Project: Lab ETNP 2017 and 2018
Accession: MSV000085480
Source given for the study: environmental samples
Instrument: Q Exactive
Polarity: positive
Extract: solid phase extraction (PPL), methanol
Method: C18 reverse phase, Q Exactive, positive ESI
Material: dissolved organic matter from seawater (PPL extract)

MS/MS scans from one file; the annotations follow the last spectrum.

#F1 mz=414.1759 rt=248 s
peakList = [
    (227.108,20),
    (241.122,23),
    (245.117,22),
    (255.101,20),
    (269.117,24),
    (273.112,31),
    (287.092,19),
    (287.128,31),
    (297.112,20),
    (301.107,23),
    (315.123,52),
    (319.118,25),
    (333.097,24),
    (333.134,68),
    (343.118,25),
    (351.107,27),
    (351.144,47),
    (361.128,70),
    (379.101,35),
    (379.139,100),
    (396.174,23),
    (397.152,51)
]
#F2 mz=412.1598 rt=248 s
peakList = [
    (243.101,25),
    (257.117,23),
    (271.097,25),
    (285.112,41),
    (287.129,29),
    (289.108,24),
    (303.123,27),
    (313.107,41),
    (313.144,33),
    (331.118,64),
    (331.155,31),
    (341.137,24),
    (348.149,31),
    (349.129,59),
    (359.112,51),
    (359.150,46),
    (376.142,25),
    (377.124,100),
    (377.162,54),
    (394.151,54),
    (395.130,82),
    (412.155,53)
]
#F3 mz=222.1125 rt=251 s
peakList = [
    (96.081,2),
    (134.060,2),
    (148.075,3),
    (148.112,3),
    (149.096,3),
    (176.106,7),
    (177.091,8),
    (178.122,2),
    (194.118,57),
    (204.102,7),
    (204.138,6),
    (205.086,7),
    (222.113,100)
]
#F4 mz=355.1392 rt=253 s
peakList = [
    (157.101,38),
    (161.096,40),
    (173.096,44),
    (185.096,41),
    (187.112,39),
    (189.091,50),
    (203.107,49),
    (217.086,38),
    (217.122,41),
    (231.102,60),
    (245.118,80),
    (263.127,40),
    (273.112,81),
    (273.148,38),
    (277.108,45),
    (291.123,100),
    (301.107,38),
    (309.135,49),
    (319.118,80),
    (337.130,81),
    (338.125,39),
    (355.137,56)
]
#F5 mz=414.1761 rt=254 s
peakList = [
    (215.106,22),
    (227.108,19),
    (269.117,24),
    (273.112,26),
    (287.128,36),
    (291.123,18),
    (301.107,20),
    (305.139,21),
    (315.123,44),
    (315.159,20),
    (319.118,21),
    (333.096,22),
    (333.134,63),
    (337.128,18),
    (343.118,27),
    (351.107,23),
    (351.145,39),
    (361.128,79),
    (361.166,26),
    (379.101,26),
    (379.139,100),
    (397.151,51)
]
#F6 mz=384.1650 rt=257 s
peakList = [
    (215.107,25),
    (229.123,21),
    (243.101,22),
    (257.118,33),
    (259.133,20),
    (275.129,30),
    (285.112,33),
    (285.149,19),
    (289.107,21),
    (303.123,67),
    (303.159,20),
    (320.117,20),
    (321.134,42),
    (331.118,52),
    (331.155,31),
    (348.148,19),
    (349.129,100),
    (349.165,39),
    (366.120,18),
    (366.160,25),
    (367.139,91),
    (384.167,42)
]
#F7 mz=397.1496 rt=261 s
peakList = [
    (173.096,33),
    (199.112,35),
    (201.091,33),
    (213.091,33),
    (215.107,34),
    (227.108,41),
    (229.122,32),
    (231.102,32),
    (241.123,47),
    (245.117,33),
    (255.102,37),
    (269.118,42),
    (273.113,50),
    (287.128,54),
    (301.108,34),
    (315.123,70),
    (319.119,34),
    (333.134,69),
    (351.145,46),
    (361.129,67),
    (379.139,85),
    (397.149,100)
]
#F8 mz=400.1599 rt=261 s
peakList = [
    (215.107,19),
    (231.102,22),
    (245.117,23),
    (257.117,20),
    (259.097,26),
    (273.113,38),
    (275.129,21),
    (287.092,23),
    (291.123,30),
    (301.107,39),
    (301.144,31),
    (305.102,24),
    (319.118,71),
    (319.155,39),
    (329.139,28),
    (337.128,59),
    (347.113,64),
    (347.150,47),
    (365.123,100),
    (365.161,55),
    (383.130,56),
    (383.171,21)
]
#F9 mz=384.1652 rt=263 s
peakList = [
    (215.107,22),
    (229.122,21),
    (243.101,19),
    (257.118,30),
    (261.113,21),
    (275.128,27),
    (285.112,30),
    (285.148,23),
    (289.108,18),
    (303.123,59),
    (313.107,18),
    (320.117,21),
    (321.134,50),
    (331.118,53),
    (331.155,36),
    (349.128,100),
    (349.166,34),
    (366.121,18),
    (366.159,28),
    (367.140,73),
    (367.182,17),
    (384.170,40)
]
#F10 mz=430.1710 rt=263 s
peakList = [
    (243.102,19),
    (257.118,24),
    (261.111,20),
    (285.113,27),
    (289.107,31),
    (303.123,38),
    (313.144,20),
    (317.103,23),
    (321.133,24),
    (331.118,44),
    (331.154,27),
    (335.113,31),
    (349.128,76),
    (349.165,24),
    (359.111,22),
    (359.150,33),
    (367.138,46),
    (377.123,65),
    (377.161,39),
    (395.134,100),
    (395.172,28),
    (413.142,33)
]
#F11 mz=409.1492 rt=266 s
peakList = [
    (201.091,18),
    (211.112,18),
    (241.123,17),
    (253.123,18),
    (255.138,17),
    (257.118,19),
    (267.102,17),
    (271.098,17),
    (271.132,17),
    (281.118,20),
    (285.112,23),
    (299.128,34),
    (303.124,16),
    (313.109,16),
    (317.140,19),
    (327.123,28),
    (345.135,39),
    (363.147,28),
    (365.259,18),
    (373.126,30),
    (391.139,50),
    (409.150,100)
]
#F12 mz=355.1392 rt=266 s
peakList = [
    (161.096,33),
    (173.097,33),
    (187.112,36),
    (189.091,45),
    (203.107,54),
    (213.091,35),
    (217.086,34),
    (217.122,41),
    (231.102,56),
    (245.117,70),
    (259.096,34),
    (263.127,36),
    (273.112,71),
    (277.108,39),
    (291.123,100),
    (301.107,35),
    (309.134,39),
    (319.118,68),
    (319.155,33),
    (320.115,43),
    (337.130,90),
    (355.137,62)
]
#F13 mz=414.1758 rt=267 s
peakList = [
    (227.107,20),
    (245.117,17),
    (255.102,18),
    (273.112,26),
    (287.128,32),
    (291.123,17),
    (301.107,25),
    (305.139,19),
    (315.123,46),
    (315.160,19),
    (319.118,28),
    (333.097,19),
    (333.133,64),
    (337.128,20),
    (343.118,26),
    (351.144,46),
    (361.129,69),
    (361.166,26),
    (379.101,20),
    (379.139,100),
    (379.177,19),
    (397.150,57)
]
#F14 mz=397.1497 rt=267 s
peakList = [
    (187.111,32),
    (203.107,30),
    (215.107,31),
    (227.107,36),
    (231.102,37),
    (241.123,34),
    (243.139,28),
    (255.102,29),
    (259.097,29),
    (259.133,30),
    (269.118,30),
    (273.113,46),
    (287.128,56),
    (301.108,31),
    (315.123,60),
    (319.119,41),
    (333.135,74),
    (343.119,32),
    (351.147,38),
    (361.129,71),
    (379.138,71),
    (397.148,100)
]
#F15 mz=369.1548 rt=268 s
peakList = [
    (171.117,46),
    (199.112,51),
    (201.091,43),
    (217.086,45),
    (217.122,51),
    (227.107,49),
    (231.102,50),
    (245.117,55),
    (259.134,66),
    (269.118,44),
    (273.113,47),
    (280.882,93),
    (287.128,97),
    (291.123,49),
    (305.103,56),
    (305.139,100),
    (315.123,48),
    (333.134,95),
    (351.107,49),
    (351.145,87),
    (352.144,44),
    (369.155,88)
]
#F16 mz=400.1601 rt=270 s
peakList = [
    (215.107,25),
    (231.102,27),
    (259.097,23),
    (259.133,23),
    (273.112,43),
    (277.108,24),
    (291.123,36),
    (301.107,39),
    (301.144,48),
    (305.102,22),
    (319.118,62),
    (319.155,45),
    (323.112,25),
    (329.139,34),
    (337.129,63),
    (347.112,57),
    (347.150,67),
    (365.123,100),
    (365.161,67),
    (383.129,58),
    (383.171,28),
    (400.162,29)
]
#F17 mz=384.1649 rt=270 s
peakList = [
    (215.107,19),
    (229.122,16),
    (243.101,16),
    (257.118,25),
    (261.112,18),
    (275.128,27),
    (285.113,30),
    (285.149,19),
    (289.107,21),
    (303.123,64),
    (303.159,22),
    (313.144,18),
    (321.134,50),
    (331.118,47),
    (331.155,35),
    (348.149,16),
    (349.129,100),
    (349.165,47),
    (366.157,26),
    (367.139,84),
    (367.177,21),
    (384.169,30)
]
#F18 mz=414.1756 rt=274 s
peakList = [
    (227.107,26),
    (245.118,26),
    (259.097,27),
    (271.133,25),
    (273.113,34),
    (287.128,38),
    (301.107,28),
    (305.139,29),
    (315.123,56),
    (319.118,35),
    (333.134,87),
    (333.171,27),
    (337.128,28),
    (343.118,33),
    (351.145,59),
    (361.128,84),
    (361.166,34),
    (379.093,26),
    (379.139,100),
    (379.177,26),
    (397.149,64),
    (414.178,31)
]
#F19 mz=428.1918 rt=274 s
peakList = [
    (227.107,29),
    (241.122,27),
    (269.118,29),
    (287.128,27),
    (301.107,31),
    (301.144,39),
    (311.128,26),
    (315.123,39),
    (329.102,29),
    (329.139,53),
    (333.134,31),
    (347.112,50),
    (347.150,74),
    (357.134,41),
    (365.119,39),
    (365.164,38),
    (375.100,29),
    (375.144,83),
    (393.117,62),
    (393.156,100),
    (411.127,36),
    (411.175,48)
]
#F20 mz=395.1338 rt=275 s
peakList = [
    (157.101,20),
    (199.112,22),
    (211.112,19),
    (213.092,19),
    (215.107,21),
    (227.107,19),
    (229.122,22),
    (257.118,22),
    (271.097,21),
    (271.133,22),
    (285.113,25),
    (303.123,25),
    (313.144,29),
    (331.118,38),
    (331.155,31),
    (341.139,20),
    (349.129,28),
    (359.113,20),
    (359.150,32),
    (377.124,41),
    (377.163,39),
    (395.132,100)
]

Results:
F1 (414.1759): No confident match or formula.
F2 (412.1598): Not annotated.
F3 (222.1125): Composition C12H16NO3+; not identified further.
Fragment ions: 148.075 C9H10NO+ loss of C3H6O2 | 148.112 C10H14N+ loss of C2H2O3 | 149.096 C10H13O+ loss of C2H3NO2 | 176.106 C11H14NO+ loss of CH2O2 | 177.091 C11H13O2+ loss of CH3NO | 178.122 C11H16NO+ loss of CO2 | 194.118 C11H16NO2+ loss of CO | 204.102 C12H14NO2+ loss of H2O | 205.086 C12H13O3+ loss of NH3 | 222.113 C12H16NO3+ precursor
F4 (355.1392): Ion C17H23O8+, likely [M+H]+ of C17H22O8; structure open.
Fragment ions: 157.101 C12H13+ | 161.096 C11H13O+ | 173.096 C12H13O+ | 185.096 C13H13O+ | 187.112 C13H15O+ | 189.091 C12H13O2+ | 203.107 C13H15O2+ | 217.086 C13H13O3+ | 217.122 C14H17O2+ | 231.102 C14H15O3+ | 245.118 C15H17O3+ | 273.112 C16H17O4+ loss of CH6O4 | 277.108 C15H17O5+ loss of C2H6O3 | 291.123 C16H19O5+ loss of CH2O2 + H2O | 301.107 C17H17O5+ loss of 3 H2O | 319.118 C17H19O6+ loss of 2 H2O | 355.137 C17H23O8+ precursor
F5 (414.1761): Ion C19H28NO9+, likely [M+NH4]+ of C19H24O9; structure open.
Fragment ions: 215.106 C14H15O2+ | 269.117 C17H17O3+ | 273.112 C16H17O4+ | 287.128 C17H19O4+ | 291.123 C16H19O5+ | 301.107 C17H17O5+ | 305.139 C17H21O5+ | 315.123 C18H19O5+ loss of CH9NO4 | 319.118 C17H19O6+ loss of C2H9NO3 | 333.096 C17H17O7+ loss of C2H11NO2 | 333.134 C18H21O6+ loss of CH7NO3 | 337.128 C17H21O7+ loss of C2H7NO2 | 343.118 C19H19O6+ loss of H9NO3 | 351.107 C17H19O8+ loss of C2H9NO | 351.145 C18H23O7+ loss of CH5NO2 | 361.128 C19H21O7+ loss of 2 H2O + NH3 | 379.139 C19H23O8+ loss of H2O + NH3
F6 (384.1650): Ion C18H26NO8+, likely [M+NH4]+ of C18H22O8; structure open.
Fragment ions: 215.107 C14H15O2+ | 229.123 C15H17O2+ | 243.101 C15H15O3+ | 257.118 C16H17O3+ | 259.133 C16H19O3+ | 275.129 C16H19O4+ | 285.112 C17H17O4+ loss of CH9NO4 | 289.107 C16H17O5+ loss of C2H9NO3 | 303.123 C17H19O5+ loss of CH7NO3 | 321.134 C17H21O6+ loss of CH5NO2 | 331.118 C18H19O6+ loss of 2 H2O + NH3 | 349.129 C18H21O7+ loss of H2O + NH3 | 367.139 C18H23O8+ loss of NH3 | 384.167 C18H26NO8+ precursor
F7 (397.1496): Ion C19H25O9+, likely [M+H]+ of C19H24O9; structure open.
Fragment ions: 173.096 C12H13O+ | 199.112 C14H15O+ | 201.091 C13H13O2+ | 213.091 C14H13O2+ | 215.107 C14H15O2+ | 227.108 C15H15O2+ | 229.122 C15H17O2+ | 231.102 C14H15O3+ | 241.123 C16H17O2+ | 245.117 C15H17O3+ | 255.102 C16H15O3+ | 269.118 C17H17O3+ | 273.113 C16H17O4+ | 287.128 C17H19O4+ | 301.108 C17H17O5+ loss of C2H8O4 | 315.123 C18H19O5+ loss of CH6O4 | 333.134 C18H21O6+ loss of CH2O2 + H2O | 351.145 C18H23O7+ loss of CH2O2 | 361.129 C19H21O7+ loss of 2 H2O | 379.139 C19H23O8+ loss of H2O | 397.149 C19H25O9+ precursor
F8 (400.1599): Ion C18H26NO9+, likely [M+NH4]+ of C18H22O9; structure open.
Fragment ions: 215.107 C14H15O2+ | 231.102 C14H15O3+ | 245.117 C15H17O3+ | 257.117 C16H17O3+ | 259.097 C15H15O4+ | 273.113 C16H17O4+ | 275.129 C16H19O4+ | 287.092 C16H15O5+ | 291.123 C16H19O5+ | 301.107 C17H17O5+ loss of CH9NO4 | 305.102 C16H17O6+ loss of C2H9NO3 | 319.118 C17H19O6+ loss of CH7NO3 | 337.128 C17H21O7+ loss of CH5NO2 | 347.113 C18H19O7+ loss of 2 H2O + NH3 | 365.123 C18H21O8+ loss of H2O + NH3
F9 (384.1652): Ion C18H26NO8+, likely [M+NH4]+ of C18H22O8; structure open.
Fragment ions: 215.107 C14H15O2+ | 229.122 C15H17O2+ | 243.101 C15H15O3+ | 257.118 C16H17O3+ | 261.113 C15H17O4+ | 275.128 C16H19O4+ | 285.112 C17H17O4+ loss of CH9NO4 | 289.108 C16H17O5+ loss of C2H9NO3 | 303.123 C17H19O5+ loss of CH7NO3 | 313.107 C18H17O5+ loss of H9NO3 | 321.134 C17H21O6+ loss of CH5NO2 | 331.118 C18H19O6+ loss of 2 H2O + NH3 | 349.128 C18H21O7+ loss of H2O + NH3 | 367.140 C18H23O8+ loss of NH3 | 384.170 C18H26NO8+ precursor
F10 (430.1710): Ion C19H28NO10+, likely [M+NH4]+ of C19H24O10; structure open.
Fragment ions: 257.118 C16H17O3+ | 285.113 C17H17O4+ | 289.107 C16H17O5+ | 303.123 C17H19O5+ | 317.103 C17H17O6+ | 321.133 C17H21O6+ | 331.118 C18H19O6+ loss of CH9NO4 | 335.113 C17H19O7+ loss of C2H9NO3 | 349.128 C18H21O7+ loss of CH7NO3 | 367.138 C18H23O8+ loss of CH5NO2 | 377.123 C19H21O8+ loss of 2 H2O + NH3 | 395.134 C19H23O9+ loss of H2O + NH3
F11 (409.1492): Composition C20H25O9+; not identified further.
Fragment ions: 201.091 C13H13O2+ | 211.112 C15H15O+ | 241.123 C16H17O2+ | 253.123 C17H17O2+ | 255.138 C17H19O2+ | 257.118 C16H17O3+ | 267.102 C17H15O3+ | 271.132 C17H19O3+ | 281.118 C18H17O3+ | 285.112 C17H17O4+ | 299.128 C18H19O4+ | 303.124 C17H19O5+ | 327.123 C19H19O5+ loss of CH6O4 | 345.135 C19H21O6+ loss of CH2O2 + H2O | 391.139 C20H23O8+ loss of H2O | 409.150 C20H25O9+ precursor
F12 (355.1392): Ion C17H23O8+, likely [M+H]+ of C17H22O8; structure open.
Fragment ions: 161.096 C11H13O+ | 173.097 C12H13O+ | 187.112 C13H15O+ | 189.091 C12H13O2+ | 203.107 C13H15O2+ | 213.091 C14H13O2+ | 217.086 C13H13O3+ | 217.122 C14H17O2+ | 231.102 C14H15O3+ | 245.117 C15H17O3+ | 259.096 C15H15O4+ loss of C2H8O4 | 273.112 C16H17O4+ loss of CH6O4 | 277.108 C15H17O5+ loss of C2H6O3 | 291.123 C16H19O5+ loss of CH2O2 + H2O | 301.107 C17H17O5+ loss of 3 H2O | 309.134 C16H21O6+ loss of CH2O2 | 319.118 C17H19O6+ loss of 2 H2O | 355.137 C17H23O8+ precursor
F13 (414.1758): Composition C19H28NO9+; not identified further.
Fragment ions: 227.107 C15H15O2+ | 245.117 C15H17O3+ | 255.102 C16H15O3+ | 273.112 C16H17O4+ | 287.128 C17H19O4+ | 291.123 C16H19O5+ | 301.107 C17H17O5+ | 305.139 C17H21O5+ | 315.123 C18H19O5+ loss of CH9NO4 | 319.118 C17H19O6+ loss of C2H9NO3 | 333.097 C17H17O7+ loss of C2H11NO2 | 333.133 C18H21O6+ loss of CH7NO3 | 337.128 C17H21O7+ loss of C2H7NO2 | 343.118 C19H19O6+ loss of H9NO3 | 351.144 C18H23O7+ loss of CH5NO2 | 361.129 C19H21O7+ loss of 2 H2O + NH3 | 379.139 C19H23O8+ loss of H2O + NH3 | 397.150 C19H25O9+ loss of NH3
F14 (397.1497): Composition C19H25O9+; not identified further.
Fragment ions: 187.111 C13H15O+ | 203.107 C13H15O2+ | 215.107 C14H15O2+ | 227.107 C15H15O2+ | 231.102 C14H15O3+ | 241.123 C16H17O2+ | 243.139 C16H19O2+ | 255.102 C16H15O3+ | 259.097 C15H15O4+ | 259.133 C16H19O3+ | 269.118 C17H17O3+ | 273.113 C16H17O4+ | 287.128 C17H19O4+ | 301.108 C17H17O5+ loss of C2H8O4 | 315.123 C18H19O5+ loss of CH6O4 | 333.135 C18H21O6+ loss of CH2O2 + H2O | 343.119 C19H19O6+ loss of 3 H2O | 361.129 C19H21O7+ loss of 2 H2O | 379.138 C19H23O8+ loss of H2O | 397.148 C19H25O9+ precursor
F15 (369.1548): Ion C18H25O8+, likely [M+H]+ of C18H24O8; structure open.
Fragment ions: 171.117 C13H15+ | 199.112 C14H15O+ | 201.091 C13H13O2+ | 217.086 C13H13O3+ | 217.122 C14H17O2+ | 227.107 C15H15O2+ | 231.102 C14H15O3+ | 245.117 C15H17O3+ | 259.134 C16H19O3+ | 269.118 C17H17O3+ | 273.113 C16H17O4+ loss of C2H8O4 | 287.128 C17H19O4+ loss of CH6O4 | 291.123 C16H19O5+ loss of C2H6O3 | 305.103 C16H17O6+ loss of C2H8O2 | 305.139 C17H21O5+ loss of CH2O2 + H2O | 315.123 C18H19O5+ loss of 3 H2O | 333.134 C18H21O6+ loss of 2 H2O | 369.155 C18H25O8+ precursor
F16 (400.1601): Ion C18H26NO9+, likely [M+NH4]+ of C18H22O9; structure open.
Fragment ions: 215.107 C14H15O2+ | 231.102 C14H15O3+ | 259.097 C15H15O4+ | 259.133 C16H19O3+ | 273.112 C16H17O4+ | 277.108 C15H17O5+ | 291.123 C16H19O5+ | 301.107 C17H17O5+ loss of CH9NO4 | 305.102 C16H17O6+ loss of C2H9NO3 | 319.118 C17H19O6+ loss of CH7NO3 | 323.112 C16H19O7+ loss of C2H7NO2 | 337.129 C17H21O7+ loss of CH5NO2 | 347.112 C18H19O7+ loss of 2 H2O + NH3 | 365.123 C18H21O8+ loss of H2O + NH3 | 400.162 C18H26NO9+ precursor
F17 (384.1649): Ion C18H26NO8+, likely [M+NH4]+ of C18H22O8; structure open.
Fragment ions: 215.107 C14H15O2+ | 229.122 C15H17O2+ | 243.101 C15H15O3+ | 257.118 C16H17O3+ | 261.112 C15H17O4+ | 275.128 C16H19O4+ | 285.113 C17H17O4+ loss of CH9NO4 | 289.107 C16H17O5+ loss of C2H9NO3 | 303.123 C17H19O5+ loss of CH7NO3 | 321.134 C17H21O6+ loss of CH5NO2 | 331.118 C18H19O6+ loss of 2 H2O + NH3 | 349.129 C18H21O7+ loss of H2O + NH3 | 367.139 C18H23O8+ loss of NH3 | 384.169 C18H26NO8+ precursor
F18 (414.1756): Ion C19H28NO9+, likely [M+NH4]+ of C19H24O9; structure open.
Fragment ions: 227.107 C15H15O2+ | 245.118 C15H17O3+ | 271.133 C17H19O3+ | 273.113 C16H17O4+ | 287.128 C17H19O4+ | 301.107 C17H17O5+ | 305.139 C17H21O5+ | 315.123 C18H19O5+ loss of CH9NO4 | 319.118 C17H19O6+ loss of C2H9NO3 | 333.134 C18H21O6+ loss of CH7NO3 | 337.128 C17H21O7+ loss of C2H7NO2 | 343.118 C19H19O6+ loss of H9NO3 | 351.145 C18H23O7+ loss of CH5NO2 | 361.128 C19H21O7+ loss of 2 H2O + NH3 | 379.139 C19H23O8+ loss of H2O + NH3 | 397.149 C19H25O9+ loss of NH3 | 414.178 C19H28NO9+ precursor
F19 (428.1918): Ion C20H30NO9+, likely [M+NH4]+ of C20H26O9; structure open.
Fragment ions: 227.107 C15H15O2+ | 269.118 C17H17O3+ | 287.128 C17H19O4+ | 301.107 C17H17O5+ | 301.144 C18H21O4+ | 311.128 C19H19O4+ | 315.123 C18H19O5+ | 329.102 C18H17O6+ loss of C2H13NO3 | 329.139 C19H21O5+ loss of CH9NO4 | 333.134 C18H21O6+ loss of C2H9NO3 | 347.112 C18H19O7+ loss of C2H11NO2 | 347.150 C19H23O6+ loss of CH7NO3 | 357.134 C20H21O6+ loss of H9NO3 | 375.144 C20H23O7+ loss of 2 H2O + NH3 | 393.156 C20H25O8+ loss of H2O + NH3
F20 (395.1338): Ion C19H23O9+, likely [M+H]+ of C19H22O9; structure open.
Fragment ions: 157.101 C12H13+ | 199.112 C14H15O+ | 211.112 C15H15O+ | 213.092 C14H13O2+ | 215.107 C14H15O2+ | 227.107 C15H15O2+ | 229.122 C15H17O2+ | 257.118 C16H17O3+ | 271.097 C16H15O4+ | 271.133 C17H19O3+ | 285.113 C17H17O4+ | 303.123 C17H19O5+ loss of C2H4O4 | 331.118 C18H19O6+ loss of CH2O2 + H2O | 349.129 C18H21O7+ loss of CH2O2 | 359.113 C19H19O7+ loss of 2 H2O | 377.124 C19H21O8+ loss of H2O | 395.132 C19H23O9+ precursor
